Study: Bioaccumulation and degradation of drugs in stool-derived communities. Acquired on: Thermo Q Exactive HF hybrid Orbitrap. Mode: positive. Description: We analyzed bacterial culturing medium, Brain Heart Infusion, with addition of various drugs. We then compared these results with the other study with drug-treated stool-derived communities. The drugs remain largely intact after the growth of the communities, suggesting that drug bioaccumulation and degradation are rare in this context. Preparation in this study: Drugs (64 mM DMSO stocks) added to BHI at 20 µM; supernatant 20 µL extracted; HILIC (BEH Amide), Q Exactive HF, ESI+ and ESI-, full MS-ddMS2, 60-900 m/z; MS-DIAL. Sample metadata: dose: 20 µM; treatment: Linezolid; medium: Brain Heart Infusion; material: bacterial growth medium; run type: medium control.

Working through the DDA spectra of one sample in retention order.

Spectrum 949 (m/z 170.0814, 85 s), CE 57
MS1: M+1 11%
53.0391 / 2 = C4H5+ (C4H7NO3 lost); 61.0290 / 4
65.0391 / 1 = C5H5+ (C3H7NO3 lost); 67.0422 / 2
79.0546 / 3 = C6H7+ (C2H5NO3 lost); 80.0500 / 15 = C5H6N+ (C3H6O3 lost)
81.0578 / 4; 82.0655 / 3 = C5H8N+ (C3H4O3 lost)
95.0493 / 2 = C6H7O+ (C2H5NO2 lost); 96.0446 / 2 = C5H6NO+ (C3H6O2 lost)
100.0760 / 1; 106.0652 / 4 = C7H8N+ (CH2O2 + H2O lost)
108.0447 / 12; 109.0525 / 17 = C6H7NO+•
110.0604 / 18 = C6H8NO+ (C2H4O2 lost); 122.0602 / 4
124.0758 / 2 = C7H10NO+ (CH2O2 lost); 134.0602 / 32 = C8H8NO+ (2 H2O lost)
138.1025 / 2; 146.9615 / 1
152.0707 / 54 = C8H10NO2+ (H2O lost); 170.0812 / 100 = C8H12NO3+ (precursor)
Best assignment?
Level 3: related to the [M+H]+ ion of Ginkgotoxin, COCc1c(CO)cnc(C)c1O, with -CH2 (-14.0157 Da). Formula C8H11NO3, [M+H]+. Suggests one CH2 fewer (demethylated form or lower homolog). The link is tentative.

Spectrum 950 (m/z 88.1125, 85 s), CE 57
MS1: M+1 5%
70.0657 / 11; 71.0861 / 66 = C5H11+ (NH3 lost)
76.0497 / 3; 88.1125 / 100 = C5H14N+ (precursor)
Best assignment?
Ion formula C5H14N+; adduct and structure open. Class: Organonitrogen compounds. Confidence 0.92.

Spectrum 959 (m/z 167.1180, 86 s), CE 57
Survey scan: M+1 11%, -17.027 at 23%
55.0547 / 1; 59.0498 / 12 = C3H7O+ (C6H8N2 lost)
68.0499 / 1; 70.0657 / 3 = C4H8N+ (C5H7NO lost)
82.0654 / 3 = C5H8N+ (C4H7NO lost); 83.0608 / 1 = C4H7N2+ (C5H8O lost)
97.0396 / 1; 104.0575 / 2
107.0606 / 1 = C6H7N2+ (C3H8O lost); 108.0688 / 2
109.0763 / 21 = C6H9N2+ (C3H6O lost); 120.0817 / 2 = C8H10N+ (CH5NO lost)
121.0761 / 3 = C7H9N2+ (C2H6O lost); 121.0844 / 8
123.0919 / 28 = C7H11N2+ (C2H4O lost); 124.0869 / 3
125.0709 / 3 = C6H9N2O+ (C3H6 lost); 125.0911 / 5
136.1553 / 1; 139.0866 / 2 = C7H11N2O+ (C2H4 lost)
149.1073 / 3 = C9H13N2+ (H2O lost); 167.1180 / 100 = C9H15N2O+ (precursor)
What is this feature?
Ion formula C9H15N2O+; adduct and structure open. Confidence 0.99.
